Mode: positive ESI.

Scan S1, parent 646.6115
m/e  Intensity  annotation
250.2528  0.03
262.2538  0.29  C18H32N+
264.2687  0.06  C18H34N+
280.2645  0.05  C18H34NO+
287.2383  0.04
341.3056  0.08  C21H41O3+
342.3082  0.02
598.5894  0.02
602.5835  0.04
603.5339  0.06
610.5909  0.09  C42H76NO+ (2 H2O lost)
628.6013  1.00  C42H78NO2+ (H2O lost)
638.5720  0.03
646.6088  0.36  precursor
Interpretation: Ion formula C42H80NO3+; adduct and structure open. Likely class: Sphingolipids. Estimated probability 0.99. Eluted at 8.1 min.

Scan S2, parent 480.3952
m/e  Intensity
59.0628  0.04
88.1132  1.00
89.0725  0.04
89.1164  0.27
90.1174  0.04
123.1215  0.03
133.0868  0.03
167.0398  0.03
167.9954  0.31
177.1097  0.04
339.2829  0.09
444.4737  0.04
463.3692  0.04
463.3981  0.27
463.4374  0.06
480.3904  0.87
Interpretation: No annotation. Eluted at 8.1 min.

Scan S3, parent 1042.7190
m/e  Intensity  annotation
184.0739  0.01
837.6774  0.01
859.6573  0.08
983.6487  0.13  C59H93NaO8P+ (C3H9N lost)
1020.7415  0.13
1039.3898  0.01
1042.7209  1.00  precursor
Interpretation: Lipid PC 54:11 (C62H102NO8P, [M+Na]+); chains and positions are not fixed. Estimated probability 0.92. Eluted at 8.2 min.

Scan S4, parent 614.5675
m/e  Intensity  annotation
313.2742  0.40  C19H37O3+
327.2900  0.07  C20H39O3+
341.3057  0.41  C21H41O3+
579.5338  1.00  C37H71O4+ (H2O + NH3 lost)
597.5451  0.06  C37H73O5+ (NH3 lost)
614.5713  0.31  precursor
Interpretation: diacylglycerol; DG 16:0_18:0; C37H72O5; [M+NH4]+. Eluted at 8.3 min.

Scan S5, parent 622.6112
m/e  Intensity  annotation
252.2678  0.04
264.2684  0.39  C18H34N+
282.2787  0.06  C18H36NO+
292.3000  0.02
574.5858  0.03
579.5374  0.02
586.5891  0.10  C40H76NO+ (2 H2O lost)
604.6009  1.00  C40H78NO2+ (H2O lost)
605.3151  0.02
605.6044  0.11
622.6119  0.22  precursor
Interpretation: Lipid: Cer 18:1;O2/22:0 (C40H79NO3, [M+H]+). Eluted at 8.4 min.

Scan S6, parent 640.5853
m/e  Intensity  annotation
264.2680  0.06  C18H34N+
265.2701  0.03
339.2896  0.49  C21H39O3+
341.3053  0.49  C21H41O3+
586.5921  0.02
604.6016  0.20
605.5500  1.00  C39H73O4+ (H2O + NH3 lost)
606.6082  0.11
622.6116  0.03
623.5593  0.09  C39H75O5+ (NH3 lost)
624.6204  0.03
640.5876  0.52  precursor
Interpretation: diacylglycerol; DG 18:0_18:1; C39H74O5; [M+NH4]+. Eluted at 8.4 min.

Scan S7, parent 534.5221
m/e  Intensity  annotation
121.1032  0.01
252.2683  0.02  C17H34N+
264.2688  0.29  C18H34N+
270.2811  0.01
282.2802  0.03  C18H36NO+
294.2788  0.06  C19H36NO+
504.5113  0.01
516.5137  0.24  C35H66NO+ (H2O lost)
532.8260  0.01
534.5240  1.00  precursor
Interpretation: Ion formula C35H68NO2+; adduct and structure open. Likely class: Sphingolipids. Estimated probability 1.00. Eluted at 8.5 min.

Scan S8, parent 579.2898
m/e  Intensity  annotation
149.0234  0.08  C8H5O3+
301.1423  1.00
391.2852  0.18
419.2408  0.03
449.3392  0.13
478.3880  0.19
492.4034  0.07
579.2953  0.09  precursor
Interpretation: Ion formula C32H44NaO8+; adduct and structure open. Likely class: Benzene and substituted derivatives. Estimated probability 0.98. Eluted at 8.6 min.

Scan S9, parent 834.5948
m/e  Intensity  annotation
149.0238  0.01
150.0274  0.01
151.0269  0.01
184.0730  0.22  C5H15NO4P+
207.0938  0.01
264.2693  0.01
281.1637  0.01
282.2796  0.02  C18H36NO+
300.2916  0.01  C18H38NO2+
368.3900  0.01
632.6319  0.01
649.5212  0.01
650.6442  0.14
668.6530  0.30
726.5397  0.01  C41H77NO7P+
726.6849  0.03
726.7173  0.02
834.5975  1.00  precursor
Interpretation: Level 3: PC 40:6 | C48H84NO8P | [M+H]+. Sum composition; the individual chains are not resolved. Eluted at 8.6 min.

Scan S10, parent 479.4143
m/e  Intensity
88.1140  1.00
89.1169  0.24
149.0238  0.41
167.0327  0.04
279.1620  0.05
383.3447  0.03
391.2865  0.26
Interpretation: No confident match or formula. Eluted at 8.9 min.

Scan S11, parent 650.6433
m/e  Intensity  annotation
252.2671  0.04
264.2679  0.43  C18H34N+
282.2776  0.07  C18H36NO+
602.6180  0.02
614.6206  0.09  C42H80NO+ (2 H2O lost)
632.6304  1.00
650.6389  0.24  precursor
Interpretation: Cer 18:1;O2/24:0, C42H83NO3, [M+H]+; ceramide by its class-specific fragments. Eluted at 8.9 min.

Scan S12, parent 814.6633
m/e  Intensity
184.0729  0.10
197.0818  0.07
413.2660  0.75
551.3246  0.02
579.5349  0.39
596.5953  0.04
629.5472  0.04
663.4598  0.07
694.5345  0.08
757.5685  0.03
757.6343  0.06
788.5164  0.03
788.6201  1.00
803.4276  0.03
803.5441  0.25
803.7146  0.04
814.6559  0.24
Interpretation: Unassigned. Eluted at 9.0 min.

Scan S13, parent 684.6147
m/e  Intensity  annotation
183.1749  0.01
198.9906  0.01
235.1694  0.05  C15H23O2+
267.2721  0.01
337.2729  0.02  C21H37O3+
347.2441  0.01
383.3165  0.23  C23H43O4+
397.3272  0.01
411.3471  0.21  C25H47O4+
423.2473  0.01
423.3378  0.01
439.3773  0.16  C27H51O4+
440.3080  0.10
467.4079  0.24  C29H55O4+
495.4367  0.04
523.4727  0.10  C33H63O4+
551.5023  0.10  C35H67O4+
565.5182  0.01
579.5394  0.03
605.5953  0.01
606.6257  0.04
607.5731  0.03
623.3137  0.01
623.3650  0.01
623.3968  0.01
623.5022  0.37
623.6157  0.12
667.5533  0.01
684.6075  1.00  precursor
Interpretation: Lipid: TG 38:0 (C41H78O6, [M+NH4]+). Eluted at 9.1 min.

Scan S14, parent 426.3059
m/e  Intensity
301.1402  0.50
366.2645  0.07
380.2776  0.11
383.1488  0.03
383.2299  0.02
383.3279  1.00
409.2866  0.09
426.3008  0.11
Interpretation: No confident match or formula. Eluted at 9.6 min.

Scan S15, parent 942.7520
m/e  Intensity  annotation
201.1653  0.01  C15H21+
267.2123  0.01  C20H27+
285.2204  0.01  C20H29O+
293.2260  0.01  C22H29+
311.2386  0.01  C22H31O+
313.2745  0.03  C19H37O3+
385.2762  0.01  C25H37O3+
597.4846  0.14  C39H65O4+
599.4946  0.01
621.4882  0.01  C41H65O4+
623.5027  0.11  C41H67O4+
669.4882  0.04  C45H65O4+
925.7267  0.03  C61H97O6+ (NH3 lost)
942.7526  1.00  precursor
Interpretation: [M+NH4]+ of TG 58:11, C61H96O6 (rule-based lipid annotation). Eluted at 9.8 min.

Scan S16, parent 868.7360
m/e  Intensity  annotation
293.2295  0.01
311.2356  0.02  C22H31O+
523.4693  0.34  C33H63O4+
563.7943  0.01
564.8063  0.09
565.8069  0.05
577.8485  0.08
595.4737  0.04  C39H63O4+
595.5169  0.01
612.8832  0.05
613.8957  0.01
623.5064  0.06  C41H67O4+
627.5352  0.03  C41H71O4+
659.9371  0.05
725.5130  0.01
741.7273  0.04  C54H93+
742.0031  0.46
742.5040  0.02
742.5538  0.03
799.6615  0.02
799.6979  0.03
799.7284  0.01
799.7719  0.02
799.8120  0.01
799.8370  0.01
800.0619  0.08
800.5592  0.01
800.6962  0.03  C54H90NO3+ (CH8O3 lost)
865.9749  0.01
868.7369  1.00  precursor
Interpretation: triacylglycerol; TG 52:6; C55H94O6; [M+NH4]+. Eluted at 10.0 min.

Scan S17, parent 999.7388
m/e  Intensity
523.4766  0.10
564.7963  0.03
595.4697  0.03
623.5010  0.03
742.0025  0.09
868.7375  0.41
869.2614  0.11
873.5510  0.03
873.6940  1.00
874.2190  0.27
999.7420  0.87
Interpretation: Ion formula probably C65H100NaO6+. Eluted at 10.0 min.

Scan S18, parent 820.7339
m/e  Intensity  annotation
184.0741  0.01
237.2203  0.01
311.2600  0.01
313.2714  0.02
519.4394  0.01
521.4570  0.08  C33H61O4+
523.4711  0.10  C33H63O4+
535.4708  0.01  C34H63O4+
547.4678  0.25
549.4875  0.31  C35H65O4+
551.5062  0.03  C35H67O4+
561.4955  0.01
575.5036  0.12  C37H67O4+
577.5174  0.04  C37H69O4+
603.5266  0.01
743.6192  0.01
762.6022  0.02
803.6760  0.02
803.7162  0.01
803.7725  0.01
803.8101  0.01
820.7388  1.00  precursor
Interpretation: [M+NH4]+ of TG 48:2, C51H94O6 (rule-based lipid annotation). Eluted at 10.1 min.

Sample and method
Species: Mus musculus
Material: retinal tissue
Genotype: ABCA1/ABCG1 double knockout, RPE specific (Tyrosinase Cre)
Sex: male
Time: 1 year old
Method: QTOF positive mode
Project: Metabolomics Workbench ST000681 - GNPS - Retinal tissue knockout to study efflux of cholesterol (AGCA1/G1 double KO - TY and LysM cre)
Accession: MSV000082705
